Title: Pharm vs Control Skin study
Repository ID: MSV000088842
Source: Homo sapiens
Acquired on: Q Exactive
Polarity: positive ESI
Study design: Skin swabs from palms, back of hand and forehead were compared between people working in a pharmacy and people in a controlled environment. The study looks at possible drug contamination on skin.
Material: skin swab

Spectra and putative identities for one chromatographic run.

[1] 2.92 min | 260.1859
major (> 20 %): 225.149 [C13H21O3+ loss of H2O + NH3] / 207.138 [C13H19O2+ loss of 2 H2O + NH3]
minor (≤ 20 %): 244.943 / 189.127 [C13H17O+ loss of H9NO3] / 165.127 [C11H17O+ loss of C2H9NO3] / 149.096 [C10H13O+] / 137.096 [C9H13O+] / 99.044 [C5H7O2+]
Annotation: The ion is C13H26NO4+.

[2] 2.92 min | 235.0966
major (> 20 %): 217.086 [C13H13O3+ loss of H2O] / 205.086 [C12H13O3+ loss of CH2O] / 190.063 [C11H10O3+•] / 173.060 [C11H9O2+ loss of C2H6O2] / 145.065 [C10H9O+ loss of C3H6O3] / 117.070 [C9H9+]
minor (≤ 20 %): 235.096 [C13H15O4+ (precursor)] / 203.070 [C12H11O3+ loss of CH4O] / 202.063 / 175.112 / 175.076 / 167.071 / 161.060 / 157.065 / 156.057 / 155.060 / 147.081 / 129.070 / 119.085 / 115.054 [C9H7+] / 103.054 / 91.054 / 81.034 [C5H5O+]
Annotation: The ion is C13H15O4+. May be an in-source fragment.

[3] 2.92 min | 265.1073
major (> 20 %): 217.086 [C13H13O3+ loss of CH4O2] / 205.086 [C12H13O3+ loss of C2H4O2] / 190.063 [C11H10O3+•] / 173.060 [C11H9O2+ loss of C3H8O3] / 145.065 [C10H9O+]
minor (≤ 20 %): 265.108 [C14H17O5+ (precursor)] / 247.097 / 235.097 [C13H15O4+ loss of CH2O] / 219.102 / 207.102 / 203.070 [C12H11O3+ loss of C2H6O2] / 202.063 / 187.075 / 175.075 / 167.071 / 161.096 / 161.060 / 159.080 / 157.065 / 156.057 / 155.061 / 147.081 / 131.086 / 129.070 / 117.070 [C9H9+] / 115.054 / 99.044
Annotation: The ion is C14H17O5+.

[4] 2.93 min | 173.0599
major (> 20 %): 173.059 [C11H9O2+ (precursor)] / 155.061 / 145.065 [C10H9O+ loss of CO] / 131.086 / 117.070 [C9H9+ loss of C2O2] / 115.054 [C9H7+ loss of C2H2O2] / 109.101
minor (≤ 20 %): 161.060 / 150.015 / 145.101 / 127.039 / 105.070 / 103.889 / 103.054 [C8H7+ loss of C3H2O2] / 99.081 / 91.054 [C7H7+ loss of C4H2O2] / 85.065 / 67.055
Annotation: The ion is C11H9O2+.

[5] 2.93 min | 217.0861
major (> 20 %): 217.086 [C13H13O3+ (precursor)] / 202.062 [C12H10O3+•] / 156.057 [C11H8O+•]
minor (≤ 20 %): 211.981 / 184.052 [C12H8O2+•] / 167.869 / 157.102 / 107.086 / 93.070 [C7H9+] / 58.039
Annotation: The ion is C13H13O3+. May be an in-source fragment.

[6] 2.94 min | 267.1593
major (> 20 %): 267.159 [C15H23O4+ (precursor)] / 249.149 [C15H21O3+ loss of H2O] / 209.117 [C12H17O3+ loss of C3H6O]
minor (≤ 20 %): 231.138 [C15H19O2+ loss of 2 H2O] / 213.128 [C15H17O+ loss of 3 H2O] / 207.139 [C13H19O2+ loss of C2H4O2] / 203.143 / 197.117 [C11H17O3+ loss of C4H6O] / 191.107 [C12H15O2+ loss of C3H8O2] / 189.128 [C13H17O+ loss of C2H6O3] / 173.096 [C12H13O+ loss of C3H10O3] / 171.117 [C13H15+ loss of C2H8O4] / 167.107 [C10H15O2+] / 163.112 [C11H15O+] / 149.096 [C10H13O+] / 145.101 [C11H13+] / 139.111 [C9H15O+] / 139.076 [C8H11O2+] / 135.080 [C9H11O+] / 131.086 [C10H11+] / 129.055 [C6H9O3+] / 125.060 [C7H9O2+] / 123.081 [C8H11O+] / 121.101 [C9H13+] / 121.065 [C8H9O+] / 119.086 [C9H11+] / 111.081 [C7H11O+] / 109.065 / 107.086 [C8H11+] / 101.060 [C5H9O2+] / 99.044 [C5H7O2+] / 97.065 [C6H9O+] / 95.085 [C7H11+] / 93.070 [C7H9+] / 85.065 [C5H9O+] / 81.070 [C6H9+]
Annotation: The ion is C15H23O4+.

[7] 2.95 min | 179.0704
major (> 20 %): 179.070 [C10H11O3+ (precursor)] / 161.060 [C10H9O2+ loss of H2O] / 147.044 [C9H7O2+ coumaroyl acylium] / 119.049 [C8H7O+ loss of C2H4O2] / 55.018 [C3H3O+]
minor (≤ 20 %): 164.047 / 151.076 [C9H11O2+ loss of CO] / 146.036 / 137.060 [C8H9O2+ loss of C2H2O] / 136.052 / 133.101 / 133.065 [C9H9O+ loss of CH2O2] / 123.044 [C7H7O2+ (piece *c1ccc(O)c(OC)c1)] / 115.054 [C9H7+ loss of CH2O2 + H2O] / 105.070 [C8H9+ loss of C2H2O3] / 103.054 [C8H7+ loss of C2H4O3] / 95.049 [C6H7O+ loss of C4H4O2] / 91.054 [C7H7+ benzyl/tropylium]
Annotation: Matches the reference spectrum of Coniferyl aldehyde. Formula C10H10O3, ion [M+H]+, structure COc1cc(C=CC=O)ccc1O.

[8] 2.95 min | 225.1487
major (> 20 %): 207.138 [C13H19O2+ loss of H2O] / 137.096 [C9H13O+ loss of C4H8O2]
minor (≤ 20 %): 225.148 [C13H21O3+ (precursor)] / 207.102 / 189.128 [C13H17O+ loss of 2 H2O] / 189.091 / 179.107 [C11H15O2+ loss of C2H6O] / 171.081 / 165.128 [C11H17O+ loss of C2H4O2] / 161.096 [C11H13O+ loss of C2H8O2] / 149.096 [C10H13O+ loss of C3H8O2] / 147.117 [C11H15+ loss of C2H6O3] / 147.081 / 135.081 / 133.101 / 127.075 [C7H11O2+ loss of C6H10O] / 125.096 / 123.080 / 121.101 / 121.065 / 119.086 [C9H11+] / 109.065 / 107.086 [C8H11+] / 107.049 / 105.070 / 99.080 / 99.044 [C5H7O2+] / 97.065 / 95.086 / 95.049 [C6H7O+] / 93.070 / 85.065 / 81.070 / 79.055 / 71.050 [C4H7O+] / 67.055
Annotation: The ion is C13H21O3+.

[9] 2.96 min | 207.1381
major (> 20 %): 207.138 [C13H19O2+ (precursor)] / 149.096 [C10H13O+ loss of C3H6O] / 99.044 [C5H7O2+]
minor (≤ 20 %): 192.042 / 189.128 [C13H17O+ loss of H2O] / 189.091 / 179.071 / 171.117 [C13H15+ loss of 2 H2O] / 165.128 [C11H17O+ loss of C2H2O] / 165.091 [C10H13O2+ loss of C3H6] / 164.047 / 161.132 [C12H17+ loss of CH2O2] / 161.096 [C11H13O+ loss of C2H6O] / 151.076 [C9H11O2+ loss of C4H8] / 147.117 [C11H15+ loss of C2H4O2] / 147.081 [C10H11O+ loss of C3H8O] / 147.044 / 143.085 [C11H11+ loss of C2H8O2] / 137.096 [C9H13O+ loss of C4H6O] / 135.080 [C9H11O+ loss of C4H8O] / 133.101 [C10H13+ loss of C3H6O2] / 131.085 [C10H11+ loss of C3H8O2] / 123.081 [C8H11O+ loss of C5H8O] / 123.044 [C7H7O2+ loss of C6H12] / 121.101 [C9H13+ loss of C4H6O2] / 121.065 [C8H9O+ loss of C5H10O] / 119.086 [C9H11+ loss of C4H8O2] / 119.049 [C8H7O+ loss of C5H12O] / 109.065 [C7H9O+ loss of C6H10O] / 107.086 [C8H11+] / 105.070 [C8H9+] / 95.049 [C6H7O+] / 93.070 [C7H9+] / 91.054 [C7H7+] / 89.060 / 71.049 [C4H7O+]
Annotation: The ion is C13H19O2+.

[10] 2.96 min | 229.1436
major (> 20 %): 229.143 [C12H21O4+ (precursor)] / 193.122 [C12H17O2+ loss of 2 H2O] / 173.118 [C9H17O3+ loss of C3H4O] / 109.101 [C8H13+] / 67.055 [C5H7+]
minor (≤ 20 %): 211.131 / 193.918 / 175.112 [C12H15O+ loss of 3 H2O] / 169.087 [C9H13O3+ loss of C3H8O] / 167.107 [C10H15O2+ loss of C2H6O2] / 165.127 [C11H17O+ loss of CH2O2 + H2O] / 163.112 [C11H15O+ loss of CH6O3] / 155.107 [C9H15O2+ loss of C3H6O2] / 153.091 [C9H13O2+ loss of C3H8O2] / 147.117 [C11H15+ loss of CH6O4] / 137.096 [C9H13O+ loss of C3H8O3] / 135.081 [C9H11O+ loss of C3H10O3] / 123.117 [C9H15+] / 123.080 [C8H11O+] / 121.101 [C9H13+] / 119.086 [C9H11+] / 113.060 [C6H9O2+] / 109.065 [C7H9O+] / 107.086 [C8H11+] / 105.070 [C8H9+] / 99.044 [C5H7O2+] / 97.065 [C6H9O+] / 95.086 [C7H11+] / 95.049 [C6H7O+] / 93.070 [C7H9+] / 85.065 [C5H9O+] / 83.086 [C6H11+] / 83.049 [C5H7O+] / 81.070 [C6H9+] / 69.070 [C5H9+] / 57.034 [C3H5O+]
Annotation: C12H21O4+; most likely C12H20O4 as [M+H]+. No structure assigned.

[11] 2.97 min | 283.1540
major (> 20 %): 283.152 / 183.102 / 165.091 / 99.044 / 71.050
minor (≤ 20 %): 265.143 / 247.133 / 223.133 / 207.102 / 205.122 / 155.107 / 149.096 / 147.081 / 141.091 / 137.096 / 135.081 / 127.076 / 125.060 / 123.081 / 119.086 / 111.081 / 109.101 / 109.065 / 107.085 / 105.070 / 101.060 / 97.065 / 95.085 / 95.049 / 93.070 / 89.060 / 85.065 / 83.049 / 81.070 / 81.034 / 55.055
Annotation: Unknown.

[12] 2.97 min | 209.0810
major (> 20 %): 209.081 [C11H13O4+ (precursor)] / 191.070 [C11H11O3+ loss of H2O] / 177.055 [C10H9O3+ feruloyl acylium] / 149.060 [C9H9O2+ loss of C2H4O2] / 145.029 [C9H5O2+ loss of C2H8O2] / 131.049 [C9H7O+ loss of C2H6O3] / 121.065 [C8H9O+ loss of C3H4O3] / 103.054 [C8H7+] / 55.018 [C3H3O+]
minor (≤ 20 %): 194.058 / 181.086 / 181.051 / 176.047 / 166.063 / 163.076 / 163.039 / 159.044 [C10H7O2+ loss of CH6O2] / 153.091 / 153.055 [C8H9O3+ (piece *c1cc(OC)c(O)c(OC)c1)] / 148.052 / 147.044 [C9H7O2+ coumaroyl acylium] / 135.044 / 134.037 / 133.101 / 125.060 / 123.080 / 119.086 / 119.049 [C8H7O+ loss of C3H6O3] / 117.034 [C8H5O+ loss of C3H8O3] / 111.044 / 107.049 [C7H7O+] / 106.041 / 95.049 / 93.070 [C7H9+] / 93.034 / 91.054 [C7H7+ benzyl/tropylium]
Annotation: C11H12O4, seen as [M+H]+. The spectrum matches Sinapaldehyde, COc1cc(C=CC=O)cc(OC)c1O (MSI level 2).
